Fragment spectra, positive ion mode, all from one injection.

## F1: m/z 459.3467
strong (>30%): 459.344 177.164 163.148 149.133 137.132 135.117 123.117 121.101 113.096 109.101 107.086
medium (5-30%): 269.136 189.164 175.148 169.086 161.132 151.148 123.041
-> The ion is C29H47O4+. Estimated probability 1.00. It comes off at 8.4 min.
Fragment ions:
- 107.086: C8H11+
- 109.101: C8H13+
- 113.096: C7H13O+
- 121.101: C9H13+
- 123.117: C9H15+
- 135.117: C10H15+
- 137.132: C10H17+
- 149.133: C11H17+
- 151.148: C11H19+
- 161.132: C12H17+
- 163.148: C12H19+
- 169.086: C9H13O3+
- 175.148: C13H19+
- 177.164: C13H21+
- 189.164: C14H21+
- 459.344: C29H47O4+ (precursor)

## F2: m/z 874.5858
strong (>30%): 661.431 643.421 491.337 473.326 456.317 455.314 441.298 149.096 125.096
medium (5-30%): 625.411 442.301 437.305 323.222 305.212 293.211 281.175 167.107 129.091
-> The ion is C46H84NO14+. Estimated probability 0.99. It comes off at 9.1 min.
Fragment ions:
- 125.096: C8H13O+
- 129.091: C7H13O2+
- 149.096: C10H13O+
- 167.107: C10H15O2+
- 281.175: C16H25O4+
- 293.211: C18H29O3+
- 305.212: C19H29O3+
- 323.222: C19H31O4+
- 437.305: C29H41O3+
- 441.298: C28H41O4+
- 455.314: C29H43O4+
- 473.326: C29H45O5+
- 491.337: C29H47O6+

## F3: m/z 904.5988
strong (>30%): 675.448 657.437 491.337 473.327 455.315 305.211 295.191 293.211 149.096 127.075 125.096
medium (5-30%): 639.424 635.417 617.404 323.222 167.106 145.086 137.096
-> Likely formula C47H82O15 ([M+NH4]+, ion C47H86NO15+). Estimated probability 0.95. It comes off at 8.4 min.
Fragment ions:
- 125.096: C8H13O+
- 127.075: C7H11O2+
- 137.096: C9H13O+
- 145.086: C7H13O3+
- 149.096: C10H13O+
- 167.106: C10H15O2+
- 293.211: C18H29O3+
- 295.191: C17H27O4+
- 305.211: C19H29O3+
- 323.222: C19H31O4+
- 455.315: C29H43O4+
- 473.327: C29H45O5+
- 491.337: C29H47O6+

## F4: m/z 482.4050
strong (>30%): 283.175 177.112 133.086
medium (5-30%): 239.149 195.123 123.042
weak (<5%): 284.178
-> Likely formula C25H52O7 ([M+NH4]+, ion C25H56NO7+). Likely class: Organooxygen compounds. Estimated probability 0.90. It comes off at 8.0 min.
Fragment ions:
- 195.123: C8H19O5+
- 239.149: C10H23O6+
- 283.175: C12H27O7+
Possible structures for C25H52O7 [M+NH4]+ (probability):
- CCCCCCCCCCCCCOCCOCCOCCOCCOCCOCCO: 24%
- CCCCCCCCCCCC(C)OCCOCCOCCOCCOCCOCCO (in silico): 8%
- not listed: 68%

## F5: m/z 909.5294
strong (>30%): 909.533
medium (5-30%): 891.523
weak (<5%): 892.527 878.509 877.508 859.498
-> Not annotated. It comes off at 9.2 min.

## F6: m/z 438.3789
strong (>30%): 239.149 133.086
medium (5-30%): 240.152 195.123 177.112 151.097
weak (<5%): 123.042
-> Likely formula C23H48O6 ([M+NH4]+, ion C23H52NO6+). Likely class: Organooxygen compounds. Estimated probability 0.92. It comes off at 8.1 min.
Fragment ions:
- 151.097: C6H15O4+
- 195.123: C8H19O5+
- 239.149: C10H23O6+
Possible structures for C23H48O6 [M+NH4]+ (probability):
- 2-[2-[2-[2-(2-tridecoxyethoxy)ethoxy]ethoxy]ethoxy]ethanol, CCCCCCCCCCCCCOCCOCCOCCOCCOCCO: 13%
- CCCCCCCCCCCC(C)OCCOCCOCCOCCOCCO (in silico): 12%
- not listed: 75%

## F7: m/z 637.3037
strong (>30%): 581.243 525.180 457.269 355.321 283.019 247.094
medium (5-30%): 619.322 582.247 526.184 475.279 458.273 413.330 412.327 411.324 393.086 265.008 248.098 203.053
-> No confident match or formula. It comes off at 8.3 min.

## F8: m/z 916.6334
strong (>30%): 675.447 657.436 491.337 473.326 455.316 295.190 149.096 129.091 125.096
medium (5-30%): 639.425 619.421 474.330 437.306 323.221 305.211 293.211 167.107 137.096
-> Likely formula C49H86O14 ([M+NH4]+, ion C49H90NO14+). Estimated probability 0.96. It comes off at 9.2 min.
Fragment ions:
- 125.096: C8H13O+
- 129.091: C7H13O2+
- 137.096: C9H13O+
- 149.096: C10H13O+
- 167.107: C10H15O2+
- 293.211: C18H29O3+
- 295.190: C17H27O4+
- 305.211: C19H29O3+
- 323.221: C19H31O4+
- 437.306: C29H41O3+
- 455.316: C29H43O4+
- 473.326: C29H45O5+
- 491.337: C29H47O6+

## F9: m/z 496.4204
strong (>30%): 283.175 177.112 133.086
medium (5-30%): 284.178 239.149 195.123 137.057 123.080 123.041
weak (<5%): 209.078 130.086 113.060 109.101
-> Likely formula C26H54O7 ([M+NH4]+, ion C26H58NO7+). Likely class: Organooxygen compounds. Estimated probability 0.91. It comes off at 8.3 min.
Fragment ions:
- 109.101: C8H13+
- 113.060: C6H9O2+
- 195.123: C8H19O5+
- 239.149: C10H23O6+
- 283.175: C12H27O7+
Possible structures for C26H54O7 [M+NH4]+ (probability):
- 3,6,9,12,15,18-Hexaoxadotriacontan-1-ol, CCCCCCCCCCCCCCOCCOCCOCCOCCOCCOCCO: 43%
- CCCCCCCCCCCCC(C)OCCOCCOCCOCCOCCOCCO (in silico): 7%
- not listed: 50%

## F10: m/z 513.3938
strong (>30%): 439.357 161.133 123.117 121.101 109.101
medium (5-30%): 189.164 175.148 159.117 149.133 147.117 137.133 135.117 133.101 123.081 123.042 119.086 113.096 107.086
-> The ion is C33H53O4+. Estimated probability 0.98. It comes off at 8.4 min.
Fragment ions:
- 107.086: C8H11+
- 109.101: C8H13+
- 113.096: C7H13O+
- 119.086: C9H11+
- 121.101: C9H13+
- 123.117: C9H15+
- 133.101: C10H13+
- 135.117: C10H15+
- 137.133: C10H17+
- 147.117: C11H15+
- 149.133: C11H17+
- 159.117: C12H15+
- 161.133: C12H17+
- 175.148: C13H19+
- 189.164: C14H21+
- 439.357: C30H47O2+

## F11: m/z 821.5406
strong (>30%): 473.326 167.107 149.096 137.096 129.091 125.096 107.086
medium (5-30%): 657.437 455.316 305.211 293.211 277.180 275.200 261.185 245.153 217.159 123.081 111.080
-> The ion is C46H77O12+. Estimated probability 1.00. It comes off at 9.2 min.
Fragment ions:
- 107.086: C8H11+
- 111.080: C7H11O+
- 125.096: C8H13O+
- 129.091: C7H13O2+
- 137.096: C9H13O+
- 149.096: C10H13O+
- 167.107: C10H15O2+
- 217.159: C15H21O+
- 245.153: C16H21O2+
- 261.185: C17H25O2+
- 275.200: C18H27O2+
- 277.180: C17H25O3+
- 293.211: C18H29O3+
- 305.211: C19H29O3+
- 455.316: C29H43O4+
- 473.326: C29H45O5+
- 657.437: C39H61O8+

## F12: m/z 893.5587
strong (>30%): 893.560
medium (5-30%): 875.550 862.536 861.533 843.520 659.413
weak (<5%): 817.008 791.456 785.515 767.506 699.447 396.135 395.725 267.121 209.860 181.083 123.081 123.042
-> Likely formula C47H82O14 ([M+Na]+, ion C47H82NaO14+). Likely class: Organooxygen compounds. Estimated probability 0.94. It comes off at 8.3 min.
Fragment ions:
- 123.042: C5H8NaO2+
- 181.083: C8H14NaO3+
- 267.121: C12H20NaO5+
- 659.413: C36H60NaO9+
- 699.447: C39H64NaO9+
- 785.515: C44H74NaO10+
- 791.456: C41H68NaO13+
- 861.533: C46H78NaO13+
- 875.550: C47H80NaO13+
- 893.560: C47H82NaO14+ (precursor)

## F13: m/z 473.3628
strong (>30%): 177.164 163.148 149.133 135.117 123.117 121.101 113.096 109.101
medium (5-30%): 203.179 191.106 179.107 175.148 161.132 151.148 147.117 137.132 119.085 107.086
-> The ion is C30H49O4+. Estimated probability 1.00. It comes off at 8.2 min.
Fragment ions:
- 107.086: C8H11+
- 109.101: C8H13+
- 113.096: C7H13O+
- 119.085: C9H11+
- 121.101: C9H13+
- 123.117: C9H15+
- 135.117: C10H15+
- 137.132: C10H17+
- 147.117: C11H15+
- 149.133: C11H17+
- 151.148: C11H19+
- 161.132: C12H17+
- 163.148: C12H19+
- 175.148: C13H19+
- 177.164: C13H21+
- 179.107: C11H15O2+
- 191.106: C12H15O2+
- 203.179: C15H23+

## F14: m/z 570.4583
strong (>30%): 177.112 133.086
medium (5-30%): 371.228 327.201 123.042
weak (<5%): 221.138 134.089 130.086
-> Likely formula C29H60O9 ([M+NH4]+, ion C29H64NO9+). Likely class: Organooxygen compounds. Estimated probability 0.92. It comes off at 8.0 min.
Fragment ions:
- 133.086: C6H13O3+
- 177.112: C8H17O4+
- 221.138: C10H21O5+
- 327.201: C14H31O8+
- 371.228: C16H35O9+
Possible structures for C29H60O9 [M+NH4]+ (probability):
- CCCCCCCCCCCC(C)OCCOCCOCCOCCOCCOCCOCCOCCO: 27%
- CCCCCCCCCCCCCOCCOCCOCCOCCOCCOCCOCCOCCO: 18%
- not listed: 55%

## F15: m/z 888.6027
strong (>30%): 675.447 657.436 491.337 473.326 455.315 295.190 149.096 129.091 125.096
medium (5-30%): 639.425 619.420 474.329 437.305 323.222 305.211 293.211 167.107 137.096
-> Likely formula C47H82O14 ([M+NH4]+, ion C47H86NO14+). Estimated probability 0.99. It comes off at 9.3 min.
Fragment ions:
- 125.096: C8H13O+
- 129.091: C7H13O2+
- 137.096: C9H13O+
- 149.096: C10H13O+
- 167.107: C10H15O2+
- 293.211: C18H29O3+
- 295.190: C17H27O4+
- 305.211: C19H29O3+
- 323.222: C19H31O4+
- 437.305: C29H41O3+
- 455.315: C29H43O4+
- 473.326: C29H45O5+
- 491.337: C29H47O6+

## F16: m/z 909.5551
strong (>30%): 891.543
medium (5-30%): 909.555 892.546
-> Unknown. It comes off at 8.9 min.

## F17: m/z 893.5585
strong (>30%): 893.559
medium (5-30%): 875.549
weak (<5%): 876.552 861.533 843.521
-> Likely formula C47H82O14 ([M+Na]+, ion C47H82NaO14+). Estimated probability 0.96. It comes off at 9.3 min.
Fragment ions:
- 861.533: C46H78NaO13+
- 875.549: C47H80NaO13+
- 893.559: C47H82NaO14+ (precursor)

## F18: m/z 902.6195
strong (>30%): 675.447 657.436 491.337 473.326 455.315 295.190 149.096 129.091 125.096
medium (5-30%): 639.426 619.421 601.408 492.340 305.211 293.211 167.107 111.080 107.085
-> Likely formula C48H84O14 ([M+NH4]+, ion C48H88NO14+). Estimated probability 0.98. It comes off at 9.0 min.
Fragment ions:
- 107.085: C8H11+
- 111.080: C7H11O+
- 125.096: C8H13O+
- 129.091: C7H13O2+
- 149.096: C10H13O+
- 167.107: C10H15O2+
- 293.211: C18H29O3+
- 295.190: C17H27O4+
- 305.211: C19H29O3+
- 455.315: C29H43O4+
- 473.326: C29H45O5+
- 491.337: C29H47O6+

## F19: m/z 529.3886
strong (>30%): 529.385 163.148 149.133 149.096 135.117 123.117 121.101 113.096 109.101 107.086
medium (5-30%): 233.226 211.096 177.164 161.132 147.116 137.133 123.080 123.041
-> The ion is C33H53O5+. Estimated probability 0.98. It comes off at 8.4 min.
Fragment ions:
- 107.086: C8H11+
- 109.101: C8H13+
- 113.096: C7H13O+
- 121.101: C9H13+
- 123.117: C9H15+
- 135.117: C10H15+
- 137.133: C10H17+
- 147.116: C11H15+
- 149.096: C10H13O+
- 149.133: C11H17+
- 161.132: C12H17+
- 163.148: C12H19+
- 177.164: C13H21+
- 211.096: C11H15O4+
- 233.226: C17H29+
- 529.385: C33H53O5+ (precursor)

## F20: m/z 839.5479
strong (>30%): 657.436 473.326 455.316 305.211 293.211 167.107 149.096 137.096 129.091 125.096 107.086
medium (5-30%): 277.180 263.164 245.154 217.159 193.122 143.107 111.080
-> The ion is C46H79O13+. Estimated probability 0.95. It comes off at 9.2 min.
Fragment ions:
- 107.086: C8H11+
- 111.080: C7H11O+
- 125.096: C8H13O+
- 129.091: C7H13O2+
- 137.096: C9H13O+
- 143.107: C8H15O2+
- 149.096: C10H13O+
- 167.107: C10H15O2+
- 193.122: C12H17O2+
- 217.159: C15H21O+
- 245.154: C16H21O2+
- 263.164: C16H23O3+
- 277.180: C17H25O3+
- 293.211: C18H29O3+
- 305.211: C19H29O3+
- 455.316: C29H43O4+
- 473.326: C29H45O5+

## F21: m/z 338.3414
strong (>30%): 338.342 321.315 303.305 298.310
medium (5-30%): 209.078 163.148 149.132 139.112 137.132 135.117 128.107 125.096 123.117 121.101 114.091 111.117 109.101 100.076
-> The ion is C22H44NO+. Estimated probability 1.00. It comes off at 8.5 min.
Fragment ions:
- 100.076: C5H10NO+
- 109.101: C8H13+
- 111.117: C8H15+
- 114.091: C6H12NO+
- 121.101: C9H13+
- 123.117: C9H15+
- 125.096: C8H13O+
- 128.107: C7H14NO+
- 135.117: C10H15+
- 137.132: C10H17+
- 139.112: C9H15O+
- 149.132: C11H17+
- 163.148: C12H19+
- 298.310: C19H40NO+
- 303.305: C22H39+
- 321.315: C22H41O+
- 338.342: C22H44NO+ (precursor)

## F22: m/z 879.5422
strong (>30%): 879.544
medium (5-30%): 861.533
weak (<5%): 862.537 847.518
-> Likely formula C46H80O14 ([M+Na]+, ion C46H80NaO14+). Estimated probability 0.96. It comes off at 9.0 min.
Fragment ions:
- 847.518: C45H76NaO13+
- 861.533: C46H78NaO13+
- 879.544: C46H80NaO14+ (precursor)

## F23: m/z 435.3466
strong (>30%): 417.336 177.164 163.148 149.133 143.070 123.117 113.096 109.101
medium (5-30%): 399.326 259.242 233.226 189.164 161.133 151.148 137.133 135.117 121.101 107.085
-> The ion is C27H47O4+. Estimated probability 0.99. It comes off at 8.1 min.
Fragment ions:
- 107.085: C8H11+
- 109.101: C8H13+
- 113.096: C7H13O+
- 121.101: C9H13+
- 123.117: C9H15+
- 135.117: C10H15+
- 137.133: C10H17+
- 143.070: C7H11O3+
- 149.133: C11H17+
- 151.148: C11H19+
- 161.133: C12H17+
- 163.148: C12H19+
- 177.164: C13H21+
- 189.164: C14H21+
- 233.226: C17H29+
- 259.242: C19H31+
- 399.326: C27H43O2+
- 417.336: C27H45O3+

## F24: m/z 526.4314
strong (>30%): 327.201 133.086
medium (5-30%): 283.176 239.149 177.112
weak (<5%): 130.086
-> Likely formula C27H56O8 ([M+NH4]+, ion C27H60NO8+). Likely class: Organooxygen compounds. Estimated probability 0.98. It comes off at 8.0 min.
Fragment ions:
- 239.149: C10H23O6+
- 283.176: C12H27O7+
- 327.201: C14H31O8+
Possible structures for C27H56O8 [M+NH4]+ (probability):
- CCCCCCCCCCCCCOCCOCCOCCOCCOCCOCCOCCO: 17%
- CCCCCCCCCCCC(C)OCCOCCOCCOCCOCCOCCOCCO (in silico): 9%
- not listed: 74%

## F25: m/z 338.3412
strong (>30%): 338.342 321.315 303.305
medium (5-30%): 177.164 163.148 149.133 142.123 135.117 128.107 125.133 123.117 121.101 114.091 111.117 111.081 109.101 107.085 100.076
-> [M+H]+ of FA 22:1 amide, C22H43NO; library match, given at the level the spectrum supports. Double-bond position and branching are not determined. Compound class: fatty acid amide. It comes off at 8.9 min.
Fragment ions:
- 109.101: C8H13+
- 111.117: C8H15+
- 114.091: C6H12NO+
- 121.101: C9H13+
- 123.117: C9H15+
- 125.133: C9H17+
- 128.107: C7H14NO+
- 135.117: C10H15+
- 142.123: C8H16NO+
- 149.133: C11H17+
- 163.148: C12H19+
- 177.164: C13H21+
- 303.305: C22H39+
- 321.315: C22H41O+
- 338.342: C22H44NO+ (precursor)

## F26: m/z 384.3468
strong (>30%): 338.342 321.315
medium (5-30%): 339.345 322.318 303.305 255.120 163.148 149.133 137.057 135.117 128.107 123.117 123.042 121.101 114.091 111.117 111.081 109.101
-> Likely formula C23H45NO3 ([M+H]+, ion C23H46NO3+). Estimated probability 0.98. It comes off at 8.5 min.
Fragment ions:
- 109.101: C8H13+
- 111.081: C7H11O+
- 111.117: C8H15+
- 114.091: C6H12NO+
- 121.101: C9H13+
- 123.117: C9H15+
- 128.107: C7H14NO+
- 135.117: C10H15+
- 149.133: C11H17+
- 163.148: C12H19+
- 303.305: C22H39+
- 321.315: C22H41O+
- 338.342: C22H44NO+

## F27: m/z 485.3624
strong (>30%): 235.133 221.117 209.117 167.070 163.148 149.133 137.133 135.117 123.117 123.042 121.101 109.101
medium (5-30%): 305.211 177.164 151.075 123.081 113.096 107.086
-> The ion is C31H49O4+. Estimated probability 0.99. It comes off at 8.3 min.
Fragment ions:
- 107.086: C8H11+
- 109.101: C8H13+
- 113.096: C7H13O+
- 121.101: C9H13+
- 123.117: C9H15+
- 135.117: C10H15+
- 137.133: C10H17+
- 149.133: C11H17+
- 151.075: C9H11O2+
- 163.148: C12H19+
- 167.070: C9H11O3+
- 177.164: C13H21+
- 209.117: C12H17O3+
- 221.117: C13H17O3+
- 235.133: C14H19O3+
- 305.211: C19H29O3+

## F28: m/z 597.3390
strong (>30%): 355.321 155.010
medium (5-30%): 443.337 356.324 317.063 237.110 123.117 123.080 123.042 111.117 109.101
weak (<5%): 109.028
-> The ion is C28H54O11P+. Another ion of the same compound would help confirm this. Estimated probability 0.93. It comes off at 8.4 min.
Fragment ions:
- 109.028: C6H5O2+
- 109.101: C8H13+
- 111.117: C8H15+
- 123.117: C9H15+
- 155.010: C3H8O5P+
- 317.063: C9H18O10P+
- 355.321: C22H43O3+
- 443.337: C25H47O6+

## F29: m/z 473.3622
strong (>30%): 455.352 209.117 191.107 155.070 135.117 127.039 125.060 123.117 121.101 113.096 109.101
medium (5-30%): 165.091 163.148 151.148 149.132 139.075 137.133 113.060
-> The ion is C30H49O4+. Estimated probability 1.00. It comes off at 8.5 min.
Fragment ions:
- 109.101: C8H13+
- 113.060: C6H9O2+
- 113.096: C7H13O+
- 121.101: C9H13+
- 123.117: C9H15+
- 125.060: C7H9O2+
- 127.039: C6H7O3+
- 135.117: C10H15+
- 137.133: C10H17+
- 139.075: C8H11O2+
- 149.132: C11H17+
- 151.148: C11H19+
- 155.070: C8H11O3+
- 163.148: C12H19+
- 165.091: C10H13O2+
- 191.107: C12H15O2+
- 209.117: C12H17O3+
- 455.352: C30H47O3+

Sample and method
Organism: Streptomyces sp.
Mass spectrometer: Q Exactive
Time: 14 days
Extract: methanol
Material: culture extract
Method: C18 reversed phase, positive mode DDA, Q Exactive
Medium: ISP-2 agar
Dataset: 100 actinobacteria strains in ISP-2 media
